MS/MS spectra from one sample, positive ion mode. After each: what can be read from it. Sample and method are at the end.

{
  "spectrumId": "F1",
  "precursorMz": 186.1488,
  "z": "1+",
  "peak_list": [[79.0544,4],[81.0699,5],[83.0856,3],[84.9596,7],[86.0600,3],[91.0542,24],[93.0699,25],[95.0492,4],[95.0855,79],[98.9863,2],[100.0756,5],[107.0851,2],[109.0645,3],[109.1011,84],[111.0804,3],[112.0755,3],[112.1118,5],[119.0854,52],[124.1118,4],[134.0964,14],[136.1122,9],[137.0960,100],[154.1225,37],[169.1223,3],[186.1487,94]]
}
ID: Ion formula C10H20NO2+; adduct and structure open. (p = 1.00). Elutes at 183 s.
Fragment ions: 79.0544 C6H7+ loss of C4H13NO2 | 81.0699 C6H9+ loss of C4H11NO2 | 91.0542 C7H7+ loss of C3H13NO2 | 93.0699 C7H9+ loss of C3H11NO2 | 95.0492 C6H7O+ loss of C4H13NO | 95.0855 C7H11+ loss of C3H9NO2 | 100.0756 C5H10NO+ loss of C5H10O | 109.1011 C8H13+ loss of C2H7NO2 | 112.1118 C7H14N+ loss of C3H6O2 | 119.0854 C9H11+ loss of CH9NO2 | 124.1118 C8H14N+ loss of C2H6O2 | 134.0964 C9H12N+ loss of CH8O2 | 136.1122 C9H14N+ loss of CH6O2 | 137.0960 C9H13O+ loss of CH7NO | 154.1225 C9H16NO+ loss of CH4O | 186.1487 C10H20NO2+ (precursor)

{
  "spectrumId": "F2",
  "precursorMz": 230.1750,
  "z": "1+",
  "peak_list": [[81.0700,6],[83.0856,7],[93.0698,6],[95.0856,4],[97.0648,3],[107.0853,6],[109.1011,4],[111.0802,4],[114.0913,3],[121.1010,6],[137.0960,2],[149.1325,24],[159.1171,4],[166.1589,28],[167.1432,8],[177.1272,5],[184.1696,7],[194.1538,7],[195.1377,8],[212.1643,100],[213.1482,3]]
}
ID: Likely formula C12H23NO3 ([M+H]+, ion C12H24NO3+). Likely class: Fatty Acyls. (p = 0.98). Elutes at 201 s.
Possible structures for C12H23NO3 [M+H]+ (probability): 12-amino-12-oxododecanoic acid, NC(=O)CCCCCCCCCCC(=O)O (in silico), p=0.21 | not listed, p=0.79
Fragment ions: 81.0700 C6H9+ loss of C6H15NO3 | 83.0856 C6H11+ loss of C6H13NO3 | 93.0698 C7H9+ loss of C5H15NO3 | 95.0856 C7H11+ loss of C5H13NO3 | 107.0853 C8H11+ loss of C4H13NO3 | 121.1010 C9H13+ loss of C3H11NO3 | 149.1325 C11H17+ loss of CH7NO3 | 159.1171 C12H15+ loss of H9NO3 | 166.1589 C11H20N+ loss of CH2O2 + H2O | 167.1432 C11H19O+ loss of CH5NO2 | 177.1272 C12H17O+ loss of 2 H2O + NH3 | 184.1696 C11H22NO+ loss of CH2O2 | 194.1538 C12H20NO+ loss of 2 H2O | 195.1377 C12H19O2+ loss of H2O + NH3 | 212.1643 C12H22NO2+ loss of H2O

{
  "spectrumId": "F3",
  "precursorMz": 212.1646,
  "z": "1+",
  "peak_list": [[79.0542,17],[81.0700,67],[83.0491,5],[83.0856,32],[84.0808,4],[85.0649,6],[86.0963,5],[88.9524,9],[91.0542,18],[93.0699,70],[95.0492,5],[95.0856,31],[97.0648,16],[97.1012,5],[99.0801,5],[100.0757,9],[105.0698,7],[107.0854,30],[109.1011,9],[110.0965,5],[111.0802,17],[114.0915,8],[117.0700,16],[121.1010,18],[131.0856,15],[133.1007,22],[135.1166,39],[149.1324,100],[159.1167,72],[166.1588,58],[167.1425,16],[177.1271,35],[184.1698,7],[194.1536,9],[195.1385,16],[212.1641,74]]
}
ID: Ion formula C12H22NO2+; adduct and structure open. (p = 1.00) Possibly an in-source product of F2. Elutes at 200 s.
Fragment ions: 79.0542 C6H7+ loss of C6H15NO2 | 81.0700 C6H9+ loss of C6H13NO2 | 83.0491 C5H7O+ loss of C7H15NO | 83.0856 C6H11+ loss of C6H11NO2 | 84.0808 C5H10N+ loss of C7H12O2 | 85.0649 C5H9O+ loss of C7H13NO | 86.0963 C5H12N+ loss of C7H10O2 | 91.0542 C7H7+ loss of C5H15NO2 | 93.0699 C7H9+ loss of C5H13NO2 | 95.0492 C6H7O+ loss of C6H15NO | 95.0856 C7H11+ loss of C5H11NO2 | 97.0648 C6H9O+ loss of C6H13NO | 97.1012 C7H13+ loss of C5H9NO2 | 99.0801 C6H11O+ loss of C6H11NO | 100.0757 C5H10NO+ loss of C7H12O | 105.0698 C8H9+ loss of C4H13NO2 | 107.0854 C8H11+ loss of C4H11NO2 | 109.1011 C8H13+ loss of C4H9NO2 | 110.0965 C7H12N+ loss of C5H10O2 | 111.0802 C7H11O+ loss of C5H11NO | 114.0915 C6H12NO+ loss of C6H10O | 117.0700 C9H9+ loss of C3H13NO2 | 121.1010 C9H13+ loss of C3H9NO2 | 131.0856 C10H11+ loss of C2H11NO2 | 133.1007 C10H13+ loss of C2H9NO2 | 135.1166 C10H15+ loss of C2H7NO2 | 149.1324 C11H17+ loss of CH5NO2 | 159.1167 C12H15+ loss of 2 H2O + NH3 | 166.1588 C11H20N+ loss of CH2O2 | 167.1425 C11H19O+ loss of CH3NO | 177.1271 C12H17O+ loss of H2O + NH3 | 184.1698 C11H22NO+ loss of CO | 194.1536 C12H20NO+ loss of H2O | 195.1385 C12H19O2+ loss of NH3 | 212.1641 C12H22NO2+ (precursor)

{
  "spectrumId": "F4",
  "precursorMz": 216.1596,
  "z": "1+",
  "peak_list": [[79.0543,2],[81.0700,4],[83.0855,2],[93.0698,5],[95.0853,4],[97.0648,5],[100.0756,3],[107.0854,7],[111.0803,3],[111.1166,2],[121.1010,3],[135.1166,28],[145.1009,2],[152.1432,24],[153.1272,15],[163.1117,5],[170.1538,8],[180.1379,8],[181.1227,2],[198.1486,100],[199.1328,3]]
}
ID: Likely formula C11H21NO3 ([M+H]+, ion C11H22NO3+). (p = 1.00). Elutes at 185 s.
Possible structures for C11H21NO3 [M+H]+ (probability): 11-amino-11-oxoundecanoic acid, NC(=O)CCCCCCCCCC(=O)O (in silico), p=0.19 | 11-amino-2-oxoundecanoic acid, NCCCCCCCCCC(=O)C(=O)O, p=0.03 | not listed, p=0.78
Fragment ions: 93.0698 C7H9+ loss of C4H13NO3 | 95.0853 C7H11+ loss of C4H11NO3 | 97.0648 C6H9O+ loss of C5H13NO2 | 107.0854 C8H11+ loss of C3H11NO3 | 135.1166 C10H15+ loss of CH7NO3 | 152.1432 C10H18N+ loss of CH2O2 + H2O | 153.1272 C10H17O+ loss of CH5NO2 | 163.1117 C11H15O+ loss of 2 H2O + NH3 | 170.1538 C10H20NO+ loss of CH2O2 | 180.1379 C11H18NO+ loss of 2 H2O | 198.1486 C11H20NO2+ loss of H2O

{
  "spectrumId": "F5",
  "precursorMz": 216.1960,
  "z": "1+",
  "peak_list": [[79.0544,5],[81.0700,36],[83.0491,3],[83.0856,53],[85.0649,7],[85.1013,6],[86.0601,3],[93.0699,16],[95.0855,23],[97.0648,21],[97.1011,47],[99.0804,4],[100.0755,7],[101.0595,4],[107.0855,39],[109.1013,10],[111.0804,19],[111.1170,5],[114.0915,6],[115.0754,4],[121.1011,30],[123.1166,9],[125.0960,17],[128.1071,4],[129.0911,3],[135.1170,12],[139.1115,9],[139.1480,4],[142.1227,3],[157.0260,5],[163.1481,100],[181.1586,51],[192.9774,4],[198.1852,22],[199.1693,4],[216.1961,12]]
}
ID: Ion formula C12H26NO2+; adduct and structure open. (p = 1.00). Elutes at 203 s.
Fragment ions: 79.0544 C6H7+ loss of C6H19NO2 | 81.0700 C6H9+ loss of C6H17NO2 | 83.0856 C6H11+ loss of C6H15NO2 | 85.0649 C5H9O+ loss of C7H17NO | 85.1013 C6H13+ loss of C6H13NO2 | 93.0699 C7H9+ loss of C5H17NO2 | 95.0855 C7H11+ loss of C5H15NO2 | 97.0648 C6H9O+ loss of C6H17NO | 97.1011 C7H13+ loss of C5H13NO2 | 100.0755 C5H10NO+ loss of C7H16O | 107.0855 C8H11+ loss of C4H15NO2 | 109.1013 C8H13+ loss of C4H13NO2 | 111.0804 C7H11O+ loss of C5H15NO | 111.1170 C8H15+ loss of C4H11NO2 | 114.0915 C6H12NO+ loss of C6H14O | 121.1011 C9H13+ loss of C3H13NO2 | 123.1166 C9H15+ loss of C3H11NO2 | 128.1071 C7H14NO+ loss of C5H12O | 135.1170 C10H15+ loss of C2H11NO2 | 139.1115 C9H15O+ loss of C3H11NO | 139.1480 C10H19+ loss of C2H7NO2 | 163.1481 C12H19+ loss of 2 H2O + NH3 | 181.1586 C12H21O+ loss of H2O + NH3 | 198.1852 C12H24NO+ loss of H2O | 199.1693 C12H23O2+ loss of NH3 | 216.1961 C12H26NO2+ (precursor)

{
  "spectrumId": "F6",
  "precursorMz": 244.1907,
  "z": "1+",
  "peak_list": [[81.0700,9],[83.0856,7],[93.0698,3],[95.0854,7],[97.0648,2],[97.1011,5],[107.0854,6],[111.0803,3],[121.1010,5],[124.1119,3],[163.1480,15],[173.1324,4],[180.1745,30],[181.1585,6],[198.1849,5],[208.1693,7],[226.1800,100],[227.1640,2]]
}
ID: Likely formula C13H25NO3 ([M+H]+, ion C13H26NO3+). Likely class: Fatty Acyls. (p = 0.99). Elutes at 216 s.
Possible structures for C13H25NO3 [M+H]+ (probability): 13-amino-13-oxotridecanoic acid, NC(=O)CCCCCCCCCCCC(=O)O (in silico), p=0.21 | not listed, p=0.79
Fragment ions: 81.0700 C6H9+ loss of C7H17NO3 | 83.0856 C6H11+ loss of C7H15NO3 | 95.0854 C7H11+ loss of C6H15NO3 | 97.1011 C7H13+ loss of C6H13NO3 | 107.0854 C8H11+ loss of C5H15NO3 | 121.1010 C9H13+ loss of C4H13NO3 | 163.1480 C12H19+ loss of CH7NO3 | 173.1324 C13H17+ loss of H9NO3 | 180.1745 C12H22N+ loss of CH2O2 + H2O | 181.1585 C12H21O+ loss of CH5NO2 | 198.1849 C12H24NO+ loss of CH2O2 | 208.1693 C13H22NO+ loss of 2 H2O | 226.1800 C13H24NO2+ loss of H2O

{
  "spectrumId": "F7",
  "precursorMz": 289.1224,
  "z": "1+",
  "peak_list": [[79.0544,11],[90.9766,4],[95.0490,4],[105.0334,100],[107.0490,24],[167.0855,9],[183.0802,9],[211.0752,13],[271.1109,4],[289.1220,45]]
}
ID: Ion formula C20H17O2+; adduct and structure open. (p = 0.94). Elutes at 199 s.
Fragment ions: 79.0544 C6H7+ | 95.0490 C6H7O+ loss of C14H10O | 105.0334 C7H5O+ loss of C13H12O | 107.0490 C7H7O+ loss of C13H10O | 167.0855 C13H11+ loss of C7H6O2 | 183.0802 C13H11O+ loss of C7H6O | 211.0752 C14H11O2+ loss of C6H6 | 289.1220 C20H17O2+ (precursor)

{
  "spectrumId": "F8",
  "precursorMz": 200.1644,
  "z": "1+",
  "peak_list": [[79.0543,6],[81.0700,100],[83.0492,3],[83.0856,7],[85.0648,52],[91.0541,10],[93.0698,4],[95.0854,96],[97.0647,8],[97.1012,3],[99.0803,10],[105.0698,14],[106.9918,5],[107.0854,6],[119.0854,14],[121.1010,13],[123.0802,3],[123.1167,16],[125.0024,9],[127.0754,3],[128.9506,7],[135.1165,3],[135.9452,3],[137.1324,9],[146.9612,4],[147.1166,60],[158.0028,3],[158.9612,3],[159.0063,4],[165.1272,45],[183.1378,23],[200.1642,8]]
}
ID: Ion formula C11H22NO2+; adduct and structure open. (p = 0.96). Elutes at 221 s.
Fragment ions: 79.0543 C6H7+ loss of C5H15NO2 | 81.0700 C6H9+ loss of C5H13NO2 | 83.0856 C6H11+ loss of C5H11NO2 | 85.0648 C5H9O+ loss of C6H13NO | 91.0541 C7H7+ loss of C4H15NO2 | 93.0698 C7H9+ loss of C4H13NO2 | 95.0854 C7H11+ loss of C4H11NO2 | 97.0647 C6H9O+ loss of C5H13NO | 99.0803 C6H11O+ loss of C5H11NO | 105.0698 C8H9+ loss of C3H13NO2 | 107.0854 C8H11+ loss of C3H11NO2 | 119.0854 C9H11+ loss of C2H11NO2 | 121.1010 C9H13+ loss of C2H9NO2 | 123.1167 C9H15+ loss of C2H7NO2 | 137.1324 C10H17+ loss of CH5NO2 | 147.1166 C11H15+ loss of 2 H2O + NH3 | 165.1272 C11H17O+ loss of H2O + NH3 | 183.1378 C11H19O2+ loss of NH3 | 200.1642 C11H22NO2+ (precursor)

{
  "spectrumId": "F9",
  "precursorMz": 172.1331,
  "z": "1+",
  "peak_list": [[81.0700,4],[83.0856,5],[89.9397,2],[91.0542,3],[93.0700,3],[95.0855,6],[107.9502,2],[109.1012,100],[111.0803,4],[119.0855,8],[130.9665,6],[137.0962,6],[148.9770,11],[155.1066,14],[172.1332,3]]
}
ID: Likely formula C9H14O2 ([M+NH4]+, ion C9H18NO2+). (p = 0.83). Elutes at 183 s.
Fragment ions: 83.0856 C6H11+ loss of C3H7NO2 | 95.0855 C7H11+ loss of C2H7NO2 | 109.1012 C8H13+ loss of CH5NO2 | 119.0855 C9H11+ loss of 2 H2O + NH3 | 137.0962 C9H13O+ loss of H2O + NH3 | 155.1066 C9H15O2+ loss of NH3 | 172.1332 C9H18NO2+ (precursor)

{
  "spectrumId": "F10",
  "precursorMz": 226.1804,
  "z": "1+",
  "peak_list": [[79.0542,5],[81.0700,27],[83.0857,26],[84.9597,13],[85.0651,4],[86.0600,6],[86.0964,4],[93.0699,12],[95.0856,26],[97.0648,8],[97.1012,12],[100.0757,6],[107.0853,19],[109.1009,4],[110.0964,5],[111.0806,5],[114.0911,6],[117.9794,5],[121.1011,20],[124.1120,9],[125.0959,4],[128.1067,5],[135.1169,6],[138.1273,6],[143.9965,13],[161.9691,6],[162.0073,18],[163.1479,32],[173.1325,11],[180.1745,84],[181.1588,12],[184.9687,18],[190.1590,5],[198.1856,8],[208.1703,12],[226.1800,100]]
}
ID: Ion formula C13H24NO2+; adduct and structure open. (p = 1.00). Elutes at 214 s.
Fragment ions: 79.0542 C6H7+ loss of C7H17NO2 | 81.0700 C6H9+ loss of C7H15NO2 | 83.0857 C6H11+ loss of C7H13NO2 | 85.0651 C5H9O+ loss of C8H15NO | 86.0600 C4H8NO+ loss of C9H16O | 86.0964 C5H12N+ loss of C8H12O2 | 93.0699 C7H9+ loss of C6H15NO2 | 95.0856 C7H11+ loss of C6H13NO2 | 97.0648 C6H9O+ loss of C7H15NO | 97.1012 C7H13+ loss of C6H11NO2 | 100.0757 C5H10NO+ loss of C8H14O | 107.0853 C8H11+ loss of C5H13NO2 | 109.1009 C8H13+ loss of C5H11NO2 | 110.0964 C7H12N+ loss of C6H12O2 | 111.0806 C7H11O+ loss of C6H13NO | 114.0911 C6H12NO+ loss of C7H12O | 121.1011 C9H13+ loss of C4H11NO2 | 124.1120 C8H14N+ loss of C5H10O2 | 125.0959 C8H13O+ loss of C5H11NO | 128.1067 C7H14NO+ loss of C6H10O | 135.1169 C10H15+ loss of C3H9NO2 | 138.1273 C9H16N+ loss of C4H8O2 | 163.1479 C12H19+ loss of CH5NO2 | 173.1325 C13H17+ loss of 2 H2O + NH3 | 180.1745 C12H22N+ loss of CH2O2 | 181.1588 C12H21O+ loss of CH3NO | 190.1590 C13H20N+ loss of 2 H2O | 198.1856 C12H24NO+ loss of CO | 208.1703 C13H22NO+ loss of H2O | 226.1800 C13H24NO2+ (precursor)

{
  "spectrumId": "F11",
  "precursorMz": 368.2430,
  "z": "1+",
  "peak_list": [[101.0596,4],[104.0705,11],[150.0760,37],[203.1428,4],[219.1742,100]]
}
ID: Ion formula C20H34NO5+; adduct and structure open. (p = 0.98). Elutes at 211 s.
Fragment ions: 104.0705 C4H10NO2+ | 150.0760 C5H12NO4+ | 219.1742 C15H23O+ loss of C5H11NO4

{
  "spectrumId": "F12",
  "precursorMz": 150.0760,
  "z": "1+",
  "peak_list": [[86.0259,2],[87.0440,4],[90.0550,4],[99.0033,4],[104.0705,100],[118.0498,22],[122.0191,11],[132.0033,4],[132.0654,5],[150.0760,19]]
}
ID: Likely formula C5H11NO4 ([M+H]+, ion C5H12NO4+). Likely class: Carboxylic acids and derivatives. (p = 0.90). Elutes at 205 s.
Possible structures for C5H11NO4 [M+H]+ (probability): 2-amino-3-hydroxy-4-methoxybutanoic acid, COCC(O)C(N)C(=O)O, p=0.08 | COCC(N)(CO)C(=O)O (in silico), p=0.03 | not listed, p=0.89
Fragment ions: 90.0550 C3H8NO2+ loss of C2H4O2 | 104.0705 C4H10NO2+ loss of CH2O2 | 118.0498 C4H8NO3+ loss of CH4O | 132.0654 C5H10NO3+ loss of H2O | 150.0760 C5H12NO4+ (precursor)

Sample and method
MS platform: Q Exactive
Study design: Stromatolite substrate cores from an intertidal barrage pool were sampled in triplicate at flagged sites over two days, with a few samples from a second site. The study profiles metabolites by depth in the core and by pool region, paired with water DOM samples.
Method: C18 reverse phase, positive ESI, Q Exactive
Run type: blank
Study: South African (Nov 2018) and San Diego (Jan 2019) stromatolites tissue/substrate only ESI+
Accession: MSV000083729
